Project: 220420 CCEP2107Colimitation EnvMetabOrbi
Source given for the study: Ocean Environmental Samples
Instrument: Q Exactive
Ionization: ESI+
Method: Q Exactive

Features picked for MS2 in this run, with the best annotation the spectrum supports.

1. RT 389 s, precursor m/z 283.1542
33-100% | 113.096 [C7H13O+ (loss of C8H10O4)] 125.096 [C8H13O+ (loss of C7H10O4)] 155.107 [C9H15O2+ (loss of C6H8O3)] 181.086 [C10H13O3+ (loss of C5H10O2)] 205.123 [C13H17O2+ (loss of C2H6O3)] 223.133 [C13H19O3+ (loss of C2H4O2)] 265.143 [C15H21O4+ (loss of H2O)]
8-33% | 95.086 [C7H11+ (loss of C8H12O5)] 97.065 [C6H9O+ (loss of C9H14O4)] 107.086 [C8H11+ (loss of C7H12O5)] 111.044 [C6H7O2+ (loss of C9H16O3)] 111.081 [C7H11O+ (loss of C8H12O4)] 113.060 [C6H9O2+ (loss of C9H14O3)] 119.086 [C9H11+ (loss of C6H12O5)] 121.101 [C9H13+ (loss of C6H10O5)] 123.081 [C8H11O+ (loss of C7H12O4)] 135.081 [C9H11O+ (loss of C6H12O4)] 135.117 [C10H15+ (loss of C5H8O5)] 137.096 [C9H13O+ (loss of C6H10O4)] 145.101 [C11H13+ (loss of C4H10O5)] 153.091 [C9H13O2+ (loss of C6H10O3)] 159.117 [C12H15+ (loss of C3H8O5)] 163.076 [C10H11O2+ (loss of C5H12O3)] 163.112 [C11H15O+ (loss of C4H8O4)] 165.091 [C10H13O2+ (loss of C5H10O3)] 177.127 [C12H17O+ (loss of C3H6O4)] 181.122 [C11H17O2+ (loss of C4H6O3)] 187.112 [C13H15O+ (loss of C2H8O4)] 191.107 [C12H15O2+ (loss of C3H8O3)] 207.102 [C12H15O3+ (loss of C3H8O2)] 219.138 [C14H19O2+ (loss of CH2O2 + H2O)] 225.112 [C12H17O4+ (loss of C3H6O)] 233.117 [C14H17O3+ (loss of CH6O2)] 247.133 [C15H19O3+ (loss of 2 H2O)] 251.129 [C14H19O4+ (loss of CH4O)] 283.154 [precursor]
Assignment: The ion is C15H23O5+. (p = 1.00)

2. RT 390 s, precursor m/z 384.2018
33-100% | 243.138 [C16H19O2+ (loss of C3H11NO5)] 271.133 [C17H19O3+ (loss of C2H11NO4)] 289.144 [C17H21O4+ (loss of C2H9NO3)] 303.159 [C18H23O4+ (loss of CH7NO3)] 317.139 [C18H21O5+ (loss of CH9NO2)] 321.170 [C18H25O5+ (loss of CH5NO2)] 331.154 [C19H23O5+ (loss of 2 H2O + NH3)] 335.149 [C18H23O6+ (loss of CH7NO)] 349.128 349.165 [C19H25O6+ (loss of H2O + NH3)] 367.176 [C19H27O7+ (loss of NH3)]
8-33% | 187.112 [C13H15O+ (loss of C6H15NO6)] 201.128 [C14H17O+ (loss of C5H13NO6)] 203.107 [C13H15O2+ (loss of C6H15NO5)] 215.107 217.123 [C14H17O2+ (loss of C5H13NO5)] 229.122 243.102 247.134 [C15H19O3+ (loss of C4H11NO4)] 257.117 [C16H17O3+ (loss of C3H13NO4)] 257.154 [C17H21O2+ (loss of C2H9NO5)] 261.113 261.149 [C16H21O3+ (loss of C3H9NO4)] 275.128 [C16H19O4+ (loss of C3H11NO3)] 275.164 [C17H23O3+ (loss of C2H7NO4)] 285.149 [C18H21O3+ (loss of CH9NO4)] 289.108 [C16H17O5+ (loss of C3H13NO2)] 299.128 [C18H19O4+ (loss of CH11NO3)] 303.123 [C17H19O5+ (loss of C2H11NO2)] 307.118 [C16H19O6+ (loss of C3H11NO)] 307.154 [C17H23O5+ (loss of C2H7NO2)] 321.133 [C17H21O6+ (loss of C2H9NO)] 331.191 335.112 349.202 367.137
Assignment: Ion C19H30NO7+, likely [M+NH4]+ of C19H26O7; structure open. (p = 0.99)

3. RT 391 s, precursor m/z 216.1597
33-100% | 156.139 [C9H18NO+ (loss of C2H4O2)] 184.133 [C10H18NO2+ (loss of CH4O)]
8-33% | 101.060 [C5H9O2+ (loss of C6H13NO)] 129.055 [C6H9O3+ (loss of C5H13N)]
0-8% | 86.060 [C4H8NO+ (loss of C7H14O2)] 88.112 [C5H14N+ (loss of C6H8O3)] 114.055 [C5H8NO2+ (loss of C6H14O)] 216.160 [precursor]
Assignment: Ion C11H22NO3+, likely [M+H]+ of C11H21NO3; structure open. (p = 1.00)

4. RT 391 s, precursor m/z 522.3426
33-100% | 110.097 [C7H12N+] 522.344 [precursor]
8-33% | 434.327 [C26H44NO4+ (loss of C3H4O3)] 504.333 [C29H46NO6+ (loss of H2O)]
0-8% | 81.070 [C6H9+] 83.050 [C5H7O+] 91.054 [C7H7+] 93.070 [C7H9+] 95.049 [C6H7O+] 95.086 [C7H11+] 105.070 [C8H9+] 107.086 [C8H11+] 109.065 [C7H9O+] 111.044 [C6H7O2+] 119.085 [C9H11+] 121.101 [C9H13+] 123.081 [C8H11O+] 131.086 [C10H11+] 133.102 135.081 [C9H11O+] 145.101 [C11H13+] 147.080 [C10H11O+] 151.076 [C9H11O2+] 159.117 [C12H15+] 161.096 [C11H13O+] 165.091 [C10H13O2+] 173.097 [C12H13O+] 175.112 [C12H15O+] 177.092 [C11H13O2+] 416.317 [C26H42NO3+ (loss of C3H6O4)] 441.188 469.176 473.176 486.320 487.188 487.236
Assignment: Ion formula probably C29H48NO7+. (p = 0.82)

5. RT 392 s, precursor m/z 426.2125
33-100% | 151.076 [C9H11O2+] 285.149 [C18H21O3+ (loss of C3H11NO5)] 313.144 [C19H21O4+ (loss of C2H11NO4)] 331.154 [C19H23O5+ (loss of C2H9NO3)] 345.170 [C20H25O5+ (loss of CH7NO3)] 359.149 [C20H23O6+ (loss of CH9NO2)] 363.181 [C20H27O6+ (loss of CH5NO2)] 373.165 [C21H25O6+ (loss of 2 H2O + NH3)] 377.160 [C20H25O7+ (loss of CH7NO)] 391.175 [C21H27O7+ (loss of H2O + NH3)] 409.186 [C21H29O8+ (loss of NH3)]
8-33% | 123.081 [C8H11O+] 161.096 [C11H13O+] 183.102 [C10H15O3+] 215.107 [C14H15O2+] 215.128 [C11H19O4+] 225.128 [C16H17O+] 229.122 [C15H17O2+ (loss of C6H15NO6)] 243.139 [C16H19O2+ (loss of C5H13NO6)] 253.123 257.117 267.138 [C18H19O2+ (loss of C3H13NO6)] 271.133 289.144 [C17H21O4+ (loss of C4H11NO4)] 295.133 [C19H19O3+ (loss of C2H13NO5)] 299.128 [C18H19O4+ (loss of C3H13NO4)] 299.164 [C19H23O3+ (loss of C2H9NO5)] 303.159 [C18H23O4+ (loss of C3H9NO4)] 317.139 [C18H21O5+ (loss of C3H11NO3)] 317.175 [C19H25O4+ (loss of C2H7NO4)] 327.159 [C20H23O4+ (loss of CH9NO4)] 341.139 [C20H21O5+ (loss of CH11NO3)] 349.165 [C19H25O6+ (loss of C2H7NO2)] 363.143 [C19H23O7+ (loss of C2H9NO)] 391.137 409.147
Assignment: Ion C21H32NO8+, likely [M+NH4]+ of C21H28O8; structure open. (p = 0.94)

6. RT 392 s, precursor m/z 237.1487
33-100% | 237.149 [precursor]
8-33% | 159.117 [C12H15+ (loss of C2H6O3)] 181.086 [C10H13O3+ (loss of C4H8)] 219.138 [C14H19O2+ (loss of H2O)]
0-8% | 83.049 [C5H7O+ (loss of C9H14O2)] 85.029 [C4H5O2+ (loss of C10H16O)] 93.070 [C7H9+ (loss of C7H12O3)] 99.044 [C5H7O2+ (loss of C9H14O)] 105.070 [C8H9+ (loss of C6H12O3)] 107.086 [C8H11+ (loss of C6H10O3)] 109.065 [C7H9O+ (loss of C7H12O2)] 117.070 [C9H9+ (loss of C5H12O3)] 119.086 [C9H11+ (loss of C5H10O3)] 121.065 [C8H9O+ (loss of C6H12O2)] 121.101 [C9H13+ (loss of C5H8O3)] 123.081 [C8H11O+ (loss of C6H10O2)] 131.086 [C10H11+ (loss of C4H10O3)] 133.101 135.080 [C9H11O+ (loss of C5H10O2)] 135.117 [C10H15+ (loss of C4H6O3)] 137.060 [C8H9O2+ (loss of C6H12O)] 139.075 [C8H11O2+ (loss of C6H10O)] 144.094 145.101 [C11H13+ (loss of C3H8O3)] 149.096 [C10H13O+ (loss of C4H8O2)] 151.076 [C9H11O2+ (loss of C5H10O)] 153.091 [C9H13O2+ (loss of C5H8O)] 159.081 [C11H11O+ (loss of C3H10O2)] 161.096 [C11H13O+ (loss of C3H8O2)] 163.075 [C10H11O2+ (loss of C4H10O)] 173.133 [C13H17+ (loss of CH2O2 + H2O)] 177.091 [C11H13O2+ (loss of C3H8O)] 177.127 [C12H17O+ (loss of C2H4O2)] 191.107 [C12H15O2+ (loss of C2H6O)] 191.143 [C13H19O+ (loss of CH2O2)] 201.127 [C14H17O+ (loss of 2 H2O)]
Assignment: Ion C14H21O3+, likely [M+H]+ of C14H20O3; structure open. (p = 0.90)

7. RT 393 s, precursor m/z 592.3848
33-100% | 140.107 [C8H14NO+] 592.385 [precursor]
8-33% | 574.375 [C33H52NO7+ (loss of H2O)]
0-8% | 122.097 [C8H12N+] 184.073 532.365 [C31H50NO6+ (loss of C2H4O2)] 556.365
Assignment: The ion is C33H54NO8+. (p = 0.91)

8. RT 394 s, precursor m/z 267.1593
33-100% | 109.101 [C8H13+ (loss of C7H10O4)] 111.044 [C6H7O2+ (loss of C9H16O2)] 165.055 [C9H9O3+ (loss of C6H14O)] 173.096 [C12H13O+ (loss of C3H10O3)] 191.107 [C12H15O2+ (loss of C3H8O2)] 209.117 [C12H17O3+ (loss of C3H6O)]
8-33% | 81.070 [C6H9+ (loss of C9H14O4)] 93.070 [C7H9+ (loss of C8H14O4)] 95.086 [C7H11+ (loss of C8H12O4)] 99.081 [C6H11O+ (loss of C9H12O3)] 105.070 [C8H9+ (loss of C7H14O4)] 107.086 [C8H11+ (loss of C7H12O4)] 109.065 [C7H9O+ (loss of C8H14O3)] 119.086 [C9H11+ (loss of C6H12O4)] 121.101 [C9H13+ (loss of C6H10O4)] 133.101 135.117 [C10H15+ (loss of C5H8O4)] 145.101 [C11H13+ (loss of C4H10O4)] 147.081 [C10H11O+ (loss of C5H12O3)] 147.117 [C11H15+ (loss of C4H8O4)] 161.060 161.096 [C11H13O+ (loss of C4H10O3)] 161.133 [C12H17+ (loss of C3H6O4)] 163.112 [C11H15O+ (loss of C4H8O3)] 171.117 [C13H15+ (loss of C2H8O4)] 175.076 181.123 [C11H17O2+ (loss of C4H6O2)] 189.091 [C12H13O2+ (loss of C3H10O2)] 189.128 [C13H17O+ (loss of C2H6O3)] 203.070 207.102 [C12H15O3+ (loss of C3H8O)] 207.138 [C13H19O2+ (loss of C2H4O2)] 225.076 235.096 249.149 [C15H21O3+ (loss of H2O)] 267.159 [precursor]
Assignment: The ion is C15H23O4+. (p = 1.00)

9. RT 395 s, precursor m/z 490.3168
33-100% | 110.097 [C7H12N+] 490.317 [precursor]
8-33% | 472.306 [C28H42NO5+ (loss of H2O)]
0-8% | 81.034 81.070 82.065 91.054 93.070 [C7H9+] 95.049 95.086 105.070 107.086 109.065 119.086 123.081 133.101 135.080 150.128 151.076 161.096 416.316 [C26H42NO3+ (loss of C2H2O3)] 454.296 462.322
Assignment: The ion is C28H44NO6+. (p = 1.00)

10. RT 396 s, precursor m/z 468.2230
33-100% | 327.160 [C20H23O4+ (loss of C3H11NO5)] 337.143 [C21H21O4+ (loss of C2H13NO5)] 355.154 [C21H23O5+ (loss of C2H11NO4)] 373.165 [C21H25O6+ (loss of C2H9NO3)] 387.181 [C22H27O6+ (loss of CH7NO3)] 401.161 [C22H25O7+ (loss of CH9NO2)] 405.195 415.171 419.174 433.185 [C23H29O8+ (loss of H2O + NH3)] 451.199
8-33% | 97.065 [C6H9O+] 99.044 [C5H7O2+] 107.086 [C8H11+] 109.065 [C7H9O+] 155.071 [C8H11O3+] 161.096 [C11H13O+] 203.107 [C13H15O2+] 239.145 243.138 [C16H19O2+] 267.138 295.133 299.164 [C19H23O3+ (loss of C4H11NO6)] 309.148 [C20H21O3+ (loss of C3H13NO6)] 313.144 323.165 [C21H23O3+ (loss of C2H11NO6)] 341.138 [C20H21O5+ (loss of C3H13NO4)] 341.176 [C21H25O4+ (loss of C2H9NO5)] 345.170 [C20H25O5+ (loss of C3H9NO4)] 359.149 [C20H23O6+ (loss of C3H11NO3)] 369.170 [C22H25O5+ (loss of CH9NO4)] 373.127 383.149 [C22H23O6+ (loss of CH11NO3)] 391.177 397.160 415.216
Assignment: Ion C23H34NO9+, likely [M+NH4]+ of C23H30O9; structure open. (p = 0.95)

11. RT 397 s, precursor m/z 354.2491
33-100% | 83.086 [C6H11+] 111.081 [C7H11O+] 143.107 [C8H15O2+]
8-33% | 89.060 [C4H9O2+] 155.107 [C9H15O2+ (loss of C7H21NO5)]
0-8% | 99.044 117.055 [C5H9O3+] 129.091 133.086 177.112 195.123 [C8H19O5+ (loss of C8H17NO2)] 273.149 291.159 301.144 319.154 337.165
Assignment: Ion C16H36NO7+, likely [M+NH4]+ of C16H32O7; structure open. (p = 0.98)

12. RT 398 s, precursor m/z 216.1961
33-100% | 83.086 [C6H11+ (loss of C6H15NO2)] 97.101 [C7H13+ (loss of C5H13NO2)] 163.148 [C12H19+ (loss of 2 H2O + NH3)] 181.159 [C12H21O+ (loss of H2O + NH3)]
8-33% | 81.070 [C6H9+ (loss of C6H17NO2)] 93.070 [C7H9+ (loss of C5H17NO2)] 95.086 [C7H11+ (loss of C5H15NO2)] 97.065 [C6H9O+ (loss of C6H17NO)] 107.086 [C8H11+ (loss of C4H15NO2)] 109.101 [C8H13+ (loss of C4H13NO2)] 111.081 [C7H11O+ (loss of C5H15NO)] 121.101 [C9H13+ (loss of C3H13NO2)] 123.117 [C9H15+ (loss of C3H11NO2)] 125.096 135.117 [C10H15+ (loss of C2H11NO2)] 198.185 [C12H24NO+ (loss of H2O)] 216.196 [precursor]
0-8% | 79.055 [C6H7+ (loss of C6H19NO2)] 83.049 85.065 [C5H9O+ (loss of C7H17NO)] 85.101 86.060 99.081 100.076 [C5H10NO+ (loss of C7H16O)] 101.060 111.117 114.092 [C6H12NO+ (loss of C6H14O)] 115.076 [C6H11O2+ (loss of C6H15N)] 128.107 129.091 137.133 139.112 [C9H15O+ (loss of C3H11NO)] 139.148 156.175 199.170
Assignment: The ion is C12H26NO2+. (p = 1.00)

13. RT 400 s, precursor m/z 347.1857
33-100% | 157.101 [C12H13+ (loss of C8H14O5)] 159.117 [C12H15+ (loss of C8H12O5)] 161.096 [C11H13O+ (loss of C9H14O4)] 173.133 [C13H17+ (loss of C7H10O5)] 185.133 [C14H17+ (loss of C6H10O5)] 201.127 [C14H17O+ (loss of C6H10O4)] 227.105 229.123 [C15H17O2+ (loss of C5H10O3)] 241.159 [C17H21O+ (loss of C3H6O4)] 269.154 [C18H21O2+ (loss of C2H6O3)] 283.170 [C19H23O2+ (loss of CH2O2 + H2O)] 287.165 [C18H23O3+ (loss of C2H4O2)] 301.180 [C19H25O3+ (loss of CH2O2)] 311.165 [C20H23O3+ (loss of 2 H2O)] 329.140 329.176 [C20H25O4+ (loss of H2O)] 347.186 [precursor]
8-33% | 93.070 [C7H9+] 105.070 [C8H9+] 107.086 [C8H11+] 109.065 [C7H9O+] 111.044 [C6H7O2+] 119.086 [C9H11+] 121.065 [C8H9O+] 135.081 [C9H11O+] 145.101 [C11H13+] 147.080 [C10H11O+] 149.096 [C10H13O+ (loss of C10H14O4)] 171.117 [C13H15+ (loss of C7H12O5)] 173.096 [C12H13O+ (loss of C8H14O4)] 183.117 [C14H15+ (loss of C6H12O5)] 199.112 [C14H15O+ (loss of C6H12O4)] 241.123 [C16H17O2+ (loss of C4H10O3)] 269.119 287.130 301.145 [C18H21O4+ (loss of C2H6O)]
Assignment: The ion is C20H27O5+. (p = 1.00)

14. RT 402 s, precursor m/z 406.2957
33-100% | 406.296 [precursor]
8-33% | 256.155 [C13H22NO4+ (loss of C11H18)] 388.285 [C24H38NO3+ (loss of H2O)]
0-8% | 79.054 [C6H7+] 81.070 [C6H9+] 84.081 [C5H10N+] 91.054 [C7H7+] 93.070 [C7H9+] 95.086 [C7H11+] 105.070 [C8H9+] 107.086 [C8H11+] 109.065 [C7H9O+] 109.101 [C8H13+] 119.086 [C9H11+] 121.101 [C9H13+] 131.085 [C10H11+] 133.101 135.117 [C10H15+] 145.102 [C11H13+] 158.081 [C7H12NO3+] 180.139 [C11H18NO+] 184.097 [C9H14NO3+] 198.113 [C10H16NO3+] 210.150 [C12H20NO2+ (loss of C12H20O2)] 297.076 311.092 312.269 [C22H34N+ (loss of C2H6O4)] 325.181 330.279 [C22H36NO+ (loss of C2H4O3)] 332.187 343.154 353.177 371.149 371.186 389.159 389.198
Assignment: The ion is C24H40NO4+. (p = 1.00)

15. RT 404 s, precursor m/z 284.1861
33-100% | 111.044 [C6H7O2+ (loss of C9H19NO2)] 209.117 [C12H17O3+ (loss of C3H9NO)] 249.149 [C15H21O3+ (loss of H2O + NH3)] 267.159 [C15H23O4+ (loss of NH3)]
8-33% | 93.070 [C7H9+ (loss of C8H17NO4)] 99.081 [C6H11O+ (loss of C9H15NO3)] 109.065 [C7H9O+ (loss of C8H17NO3)] 109.101 [C8H13+ (loss of C7H13NO4)] 121.101 [C9H13+ (loss of C6H13NO4)] 145.101 [C11H13+ (loss of C4H13NO4)] 161.133 [C12H17+ (loss of C3H9NO4)] 163.112 [C11H15O+ (loss of C4H11NO3)] 173.096 [C12H13O+ (loss of C3H13NO3)] 181.123 [C11H17O2+ (loss of C4H9NO2)] 189.128 [C13H17O+ (loss of C2H9NO3)] 191.107 [C12H15O2+ (loss of C3H11NO2)] 207.138 [C13H19O2+ (loss of C2H7NO2)] 231.138 [C15H19O2+ (loss of 2 H2O + NH3)] 267.124
0-8% | 81.070 [C6H9+] 95.086 [C7H11+ (loss of C8H15NO4)] 97.101 [C7H13+ (loss of C8H13NO4)] 105.070 [C8H9+ (loss of C7H17NO4)] 107.086 [C8H11+ (loss of C7H15NO4)] 119.086 [C9H11+ (loss of C6H15NO4)] 133.101 135.117 [C10H15+ (loss of C5H11NO4)] 147.117 [C11H15+ (loss of C4H11NO4)] 155.107 [C9H15O2+ (loss of C6H11NO2)] 189.092 203.144 [C14H19O+ (loss of CH7NO3)] 207.103 213.128 [C15H17O+ (loss of H9NO3)] 221.118 [C13H17O3+ (loss of C2H9NO)] 221.154 [C14H21O2+ (loss of CH5NO2)] 249.113
Assignment: Ion C15H26NO4+, likely [M+NH4]+ of C15H22O4; structure open. (p = 1.00)

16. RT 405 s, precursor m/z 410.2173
33-100% | 215.167 [C15H21N+•] 315.160 [C19H23O4+ (loss of C2H9NO3)] 329.176 [C20H25O4+ (loss of CH7NO3)] 347.186 [C20H27O5+ (loss of CH5NO2)] 357.171 [C21H25O5+ (loss of 2 H2O + NH3)] 361.166 375.143 375.182 [C21H27O6+ (loss of H2O + NH3)] 378.242 393.154 393.193
8-33% | 119.086 [C9H11+] 200.143 [C14H18N+] 214.159 [C15H20N+ (loss of C6H12O7)] 227.108 229.123 [C15H17O2+ (loss of C6H15NO5)] 241.123 255.138 269.118 269.154 [C18H21O2+ (loss of C3H11NO5)] 283.134 [C18H19O3+ (loss of C3H13NO4)] 283.170 [C19H23O2+ (loss of C2H9NO5)] 287.128 287.165 [C18H23O3+ (loss of C3H9NO4)] 297.149 [C19H21O3+ (loss of C2H11NO4)] 301.144 [C18H21O4+ (loss of C3H11NO3)] 311.165 [C20H23O3+ (loss of CH9NO4)] 315.123 [C18H19O5+ (loss of C3H13NO2)] 325.144 [C20H21O4+ (loss of CH11NO3)] 329.139 [C19H21O5+ (loss of C2H11NO2)] 333.134 [C18H21O6+ (loss of C3H11NO)] 333.171 [C19H25O5+ (loss of C2H7NO2)] 343.155 [C20H23O5+ (loss of CH9NO2)] 347.149 [C19H23O6+ (loss of C2H9NO)] 357.133 361.128
Assignment: The ion is C21H32NO7+. (p = 0.91)

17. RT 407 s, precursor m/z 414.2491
33-100% | 83.049 [C5H7O+] 95.049 [C6H7O+] 125.060 [C7H9O2+] 143.070 [C7H11O3+] 165.091 [C10H13O2+] 183.102 [C10H15O3+]
8-33% | 93.070 [C7H9+] 95.086 [C7H11+] 97.065 [C6H9O+] 107.086 [C8H11+] 109.065 [C7H9O+] 121.101 [C9H13+] 123.081 [C8H11O+] 133.101 137.096 [C9H13O+] 139.112 [C9H15O+] 140.107 [C8H14NO+] 161.096 [C11H13O+] 163.112 [C11H15O+] 179.107 [C11H15O2+] 179.143 [C12H19O+] 201.112 [C10H17O4+] 203.107 [C13H15O2+] 207.102 [C12H15O3+] 214.144 [C11H20NO3+] 254.176 [C14H24NO3+ (loss of C7H12O4)] 285.185 [C19H25O2+ (loss of C2H11NO5)] 301.144 [C18H21O4+ (loss of C3H15NO3)] 303.195 [C19H27O3+ (loss of C2H9NO4)] 319.155 [C18H23O5+ (loss of C3H13NO2)] 333.171 [C19H25O5+ (loss of C2H11NO2)] 347.150 361.165 365.161 378.229 [C21H32NO5+ (loss of 2 H2O)] 379.176
Assignment: Ion C21H36NO7+, likely [M+H]+ of C21H35NO7; structure open. (p = 0.90)

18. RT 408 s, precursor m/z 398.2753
33-100% | 111.081 [C7H11O+] 143.107 [C8H15O2+]
8-33% | 83.086 [C6H11+] 89.060 [C4H9O2+] 99.044 [C5H7O2+] 133.086 155.107 [C9H15O2+] 169.122 [C10H17O2+] 239.149 [C10H23O6+ (loss of C8H17NO2)] 363.181
0-8% | 129.091 142.087 177.112 243.138 257.117 257.154 285.149 289.143 299.164 303.123 303.159 317.139 317.175 321.133 321.170 331.118 331.154 335.149 335.186 345.170 349.128 349.165 363.143 380.280 381.154 381.192
Assignment: Ion C18H40NO8+, likely [M+NH4]+ of C18H36O8; structure open. (p = 0.99)
